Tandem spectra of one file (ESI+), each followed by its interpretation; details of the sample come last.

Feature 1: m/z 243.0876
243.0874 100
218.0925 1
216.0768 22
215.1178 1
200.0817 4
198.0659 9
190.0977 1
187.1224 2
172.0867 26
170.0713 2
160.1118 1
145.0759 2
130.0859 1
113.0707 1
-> [M+H]+, C12H10N4O2, Cc1cc2nc3nc(O)nc(O)c3nc2cc1C, lumichrome [level 2]. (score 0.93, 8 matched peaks). Elutes at 2.7 min.
Annotated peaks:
m/z 145.0759 C9H9N2+ (loss of C3H2N2O2)
m/z 170.0713 C10H8N3+ (loss of C2H3NO2)
m/z 172.0867 C10H10N3+ (loss of C2HNO2)
m/z 198.0659 C11H8N3O+ (loss of CH3NO)
m/z 200.0817 C11H10N3O+ (loss of HNCO)
m/z 216.0768 C11H10N3O2+ (loss of HCN)
m/z 243.0874 C12H11N4O2+ (precursor)

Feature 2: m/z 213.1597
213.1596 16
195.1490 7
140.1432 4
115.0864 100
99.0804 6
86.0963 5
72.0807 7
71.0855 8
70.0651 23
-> Ion formula C11H21N2O2+; adduct and structure open. Class: Carboxylic acids and derivatives. Confidence 1.00. Elutes at 2.7 min.
Annotated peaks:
m/z 70.0651 C4H8N+
m/z 71.0855 C5H11+
m/z 72.0807 C4H10N+
m/z 86.0963 C5H12N+
m/z 99.0804 C6H11O+
m/z 115.0864 C5H11N2O+ (loss of C6H10O)
m/z 195.1490 C11H19N2O+ (loss of H2O)
m/z 213.1596 C11H21N2O2+ (precursor)

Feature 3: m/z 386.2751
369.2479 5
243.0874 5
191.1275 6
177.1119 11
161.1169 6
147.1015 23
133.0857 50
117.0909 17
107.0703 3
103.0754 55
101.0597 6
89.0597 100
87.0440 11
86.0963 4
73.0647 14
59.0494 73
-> Ion C17H40NO8+, likely [M+NH4]+ of C17H36O8; structure open. Class: Organooxygen compounds. Confidence 0.97. Elutes at 2.8 min.
Annotated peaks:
m/z 59.0494 C3H7O+
m/z 73.0647 C4H9O+
m/z 87.0440 C4H7O2+
m/z 89.0597 C4H9O2+
m/z 101.0597 C5H9O2+
m/z 103.0754 C5H11O2+
m/z 117.0909 C6H13O2+
m/z 133.0857 C6H13O3+
m/z 147.1015 C7H15O3+
m/z 161.1169 C8H17O3+
m/z 177.1119 C8H17O4+
m/z 191.1275 C9H19O4+
m/z 369.2479 C17H37O8+ (loss of NH3)

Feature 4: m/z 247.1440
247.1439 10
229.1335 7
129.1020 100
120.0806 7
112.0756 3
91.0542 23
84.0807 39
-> Ion formula C14H19N2O2+; adduct and structure open. Confidence 1.00. Elutes at 2.8 min.
Annotated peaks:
m/z 84.0807 C5H10N+
m/z 91.0542 C7H7+
m/z 120.0806 C8H10N+
m/z 129.1020 C6H13N2O+
m/z 229.1335 C14H17N2O+ (loss of H2O)
m/z 247.1439 C14H19N2O2+ (precursor)

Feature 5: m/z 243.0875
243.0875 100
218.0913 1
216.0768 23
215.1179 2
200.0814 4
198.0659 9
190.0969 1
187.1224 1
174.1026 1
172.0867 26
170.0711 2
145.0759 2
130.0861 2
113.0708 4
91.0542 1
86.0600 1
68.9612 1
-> [M+H]+, C12H10N4O2, Cc1cc2nc3nc(O)nc(O)c3nc2cc1C, lumichrome [level 2] Regioisomers cannot be ruled out by MS2. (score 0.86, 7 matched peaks). Elutes at 2.8 min.
Annotated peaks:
m/z 145.0759 C9H9N2+ (loss of C3H2N2O2)
m/z 170.0711 C10H8N3+ (loss of C2H3NO2)
m/z 172.0867 C10H10N3+ (loss of C2HNO2)
m/z 198.0659 C11H8N3O+ (loss of CH3NO)
m/z 200.0814 C11H10N3O+ (loss of HNCO)
m/z 216.0768 C11H10N3O2+ (loss of HCN)
m/z 243.0875 C12H11N4O2+ (precursor)

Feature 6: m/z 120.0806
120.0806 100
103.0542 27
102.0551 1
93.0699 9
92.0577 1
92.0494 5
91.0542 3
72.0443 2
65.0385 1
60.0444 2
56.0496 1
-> Ion formula C8H10N+; adduct and structure open. Possibly formed in the source. Confidence 1.00. Elutes at 2.9 min.
Annotated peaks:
m/z 65.0385 C5H5+ (loss of C3H5N)
m/z 91.0542 C7H7+ (loss of CH3N)
m/z 92.0494 C6H6N+ (loss of C2H4)
m/z 93.0699 C7H9+ (loss of HCN)
m/z 103.0542 C8H7+ (loss of NH3)
m/z 120.0806 C8H10N+ (precursor)

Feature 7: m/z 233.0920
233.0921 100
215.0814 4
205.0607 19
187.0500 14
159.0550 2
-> [M+H]+ of C12H12N2O3: nalidixic acid, CCn1cc(C(=O)O)c(=O)c2ccc(C)nc21. Confidence 0.93. Elutes at 3.0 min.
Annotated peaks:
m/z 159.0550 C9H7N2O+ (loss of C3H6O2)
m/z 187.0500 C10H7N2O2+ (loss of C2H6O)
m/z 205.0607 C10H9N2O3+ (loss of C2H4)
m/z 215.0814 C12H11N2O2+ (loss of H2O)
m/z 233.0921 C12H13N2O3+ (precursor)
Chance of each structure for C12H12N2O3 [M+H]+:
nalidixic acid, CCn1cc(C(=O)O)c(=O)c2ccc(C)nc21, p=93%
other, p=7%

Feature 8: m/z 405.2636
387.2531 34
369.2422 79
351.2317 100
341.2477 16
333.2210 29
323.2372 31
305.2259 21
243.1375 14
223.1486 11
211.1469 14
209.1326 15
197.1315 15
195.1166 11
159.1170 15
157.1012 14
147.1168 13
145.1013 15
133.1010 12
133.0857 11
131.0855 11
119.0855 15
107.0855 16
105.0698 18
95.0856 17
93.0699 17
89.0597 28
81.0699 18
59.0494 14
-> Ion C24H37O5+, likely [M+H]+ of C24H36O5; structure open. Confidence 0.83. Elutes at 3.0 min.
Annotated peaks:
m/z 59.0494 C3H7O+
m/z 81.0699 C6H9+
m/z 93.0699 C7H9+
m/z 95.0856 C7H11+
m/z 105.0698 C8H9+
m/z 107.0855 C8H11+
m/z 119.0855 C9H11+
m/z 131.0855 C10H11+
m/z 133.1010 C10H13+
m/z 145.1013 C11H13+
m/z 147.1168 C11H15+
m/z 157.1012 C12H13+
m/z 159.1170 C12H15+
m/z 195.1166 C15H15+
m/z 197.1315 C15H17+
m/z 209.1326 C16H17+
m/z 243.1375 C16H19O2+
m/z 305.2259 C23H29+
m/z 323.2372 C23H31O+ (loss of CH6O4)
m/z 333.2210 C24H29O+ (loss of H8O4)
m/z 341.2477 C23H33O2+ (loss of CH2O2 + H2O)
m/z 351.2317 C24H31O2+ (loss of 3 H2O)
m/z 369.2422 C24H33O3+ (loss of 2 H2O)
m/z 387.2531 C24H35O4+ (loss of H2O)
Chance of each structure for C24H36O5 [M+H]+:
12alpha-hydroxy-3,7-diketocholanic acid, CC(CCC(=O)O)C1CCC2C3C(=O)CC4CC(=O)CCC4(C)C3CC(O)C12C, p=15%
3alpha,12alpha-Dihydroxy-6-oxo-5beta-chol-7-en-24-oic Acid, CC(CCC(=O)O)C1CCC2C3=CC(=O)C4CC(O)CCC4(C)C3CC(O)C21C, p=9%
6,7-diketolithocholic acid, CC(CCC(=O)O)C1CCC2C3C(=O)C(=O)C4CC(O)CCC4(C)C3CCC12C, p=4%
3alpha-Hydroxy-1,7-dioxo-5beta-cholan-24-oic Acid, CC(CCC(=O)O)C1CCC2C3C(=O)CC4CC(O)CC(=O)C4(C)C3CCC12C, p=4%
2beta,3beta-Dihydroxy-6-oxo-5alpha-chol-7-en-24-oic acid, CC(CCC(=O)O)C1CCC2C3=CC(=O)C4CC(O)C(O)CC4(C)C3CCC21C, p=3%
other, p=65%

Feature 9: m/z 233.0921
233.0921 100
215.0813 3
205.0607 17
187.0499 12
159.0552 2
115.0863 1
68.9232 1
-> Ion formula C12H13N2O3+; adduct and structure open. Class: Diazanaphthalenes. Confidence 1.00. Elutes at 3.1 min.
Annotated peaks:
m/z 159.0552 C9H7N2O+ (loss of C3H6O2)
m/z 187.0499 C10H7N2O2+ (loss of C2H6O)
m/z 205.0607 C10H9N2O3+ (loss of C2H4)
m/z 215.0813 C12H11N2O2+ (loss of H2O)
m/z 233.0921 C12H13N2O3+ (precursor)

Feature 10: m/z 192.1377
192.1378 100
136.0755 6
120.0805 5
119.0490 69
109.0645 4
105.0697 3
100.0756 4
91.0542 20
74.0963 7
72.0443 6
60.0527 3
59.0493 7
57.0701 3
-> Level 3: C12H17NO | [M+H]+ | DEET or isomer | CCN(CC)C(=O)c1cccc(C)c1. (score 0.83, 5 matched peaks). Elutes at 3.1 min.
Annotated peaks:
m/z 72.0443 C3H6NO+
m/z 91.0542 C7H7+
m/z 100.0756 C5H10NO+ (loss of C7H8)
m/z 109.0645 C7H9O+ (loss of C5H9N)
m/z 119.0490 C8H7O+ (loss of C4H11N)
m/z 192.1378 C12H18NO+ (precursor)

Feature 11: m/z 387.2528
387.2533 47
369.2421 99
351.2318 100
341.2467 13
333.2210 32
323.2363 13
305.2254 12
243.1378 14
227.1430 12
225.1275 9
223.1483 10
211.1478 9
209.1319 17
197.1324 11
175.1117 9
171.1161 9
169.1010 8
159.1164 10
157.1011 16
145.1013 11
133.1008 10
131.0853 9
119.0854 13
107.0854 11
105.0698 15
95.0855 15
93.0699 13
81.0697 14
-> Ion formula C24H35O4+; adduct and structure open. Confidence 1.00. Elutes at 3.2 min.
Annotated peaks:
m/z 81.0697 C6H9+
m/z 93.0699 C7H9+
m/z 95.0855 C7H11+
m/z 105.0698 C8H9+
m/z 107.0854 C8H11+
m/z 119.0854 C9H11+
m/z 131.0853 C10H11+
m/z 133.1008 C10H13+
m/z 145.1013 C11H13+
m/z 157.1011 C12H13+
m/z 159.1164 C12H15+
m/z 169.1010 C13H13+
m/z 171.1161 C13H15+
m/z 175.1117 C12H15O+
m/z 197.1324 C15H17+
m/z 209.1319 C16H17+
m/z 211.1478 C16H19+
m/z 223.1483 C17H19+
m/z 225.1275 C16H17O+
m/z 227.1430 C16H19O+
m/z 243.1378 C16H19O2+
m/z 305.2254 C23H29+ (loss of CH6O4)
m/z 323.2363 C23H31O+ (loss of CH2O2 + H2O)
m/z 333.2210 C24H29O+ (loss of 3 H2O)
m/z 341.2467 C23H33O2+ (loss of CH2O2)
m/z 351.2318 C24H31O2+ (loss of 2 H2O)
m/z 369.2421 C24H33O3+ (loss of H2O)
m/z 387.2533 C24H35O4+ (precursor)

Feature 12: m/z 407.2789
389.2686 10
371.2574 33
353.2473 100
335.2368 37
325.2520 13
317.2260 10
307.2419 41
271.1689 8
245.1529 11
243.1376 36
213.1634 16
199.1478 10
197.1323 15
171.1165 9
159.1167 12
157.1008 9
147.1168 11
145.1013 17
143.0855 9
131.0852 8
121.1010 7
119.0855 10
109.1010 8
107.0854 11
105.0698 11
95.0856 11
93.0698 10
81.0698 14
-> Putatively 3-alpha-7-beta-12-keto (C24H38O5, [M+H]+): C12C(O)CC3CC(O)CCC3(C)C1CC(=O)C1(C)C(C(C)CCC(=O)O)CCC21 Regioisomers cannot be ruled out by MS2. Elutes at 3.2 min.
Annotated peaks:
m/z 81.0698 C6H9+
m/z 93.0698 C7H9+
m/z 95.0856 C7H11+
m/z 105.0698 C8H9+
m/z 107.0854 C8H11+
m/z 109.1010 C8H13+
m/z 119.0855 C9H11+
m/z 121.1010 C9H13+
m/z 131.0852 C10H11+
m/z 143.0855 C11H11+
m/z 145.1013 C11H13+
m/z 147.1168 C11H15+
m/z 157.1008 C12H13+
m/z 159.1167 C12H15+
m/z 171.1165 C13H15+
m/z 197.1323 C15H17+
m/z 199.1478 C15H19+
m/z 213.1634 C16H21+
m/z 245.1529 C16H21O2+
m/z 307.2419 C23H31+
m/z 317.2260 C24H29+ (loss of H10O5)
m/z 325.2520 C23H33O+ (loss of CH6O4)
m/z 335.2368 C24H31O+ (loss of H8O4)
m/z 353.2473 C24H33O2+ (loss of 3 H2O)
m/z 371.2574 C24H35O3+ (loss of 2 H2O)
m/z 389.2686 C24H37O4+ (loss of H2O)

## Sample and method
Sample origin: Ruegeria arenilitoris
Instrument: Q Exactive Plus
Preparation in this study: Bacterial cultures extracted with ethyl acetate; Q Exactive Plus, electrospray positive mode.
Sample: extract: ethyl acetate; method: Q Exactive Plus, positive ESI; material: bacterial culture extract from marine coral isolate
Project: 18 Bacterial Strains 03092020
Keywords: marine, bacteria
MassIVE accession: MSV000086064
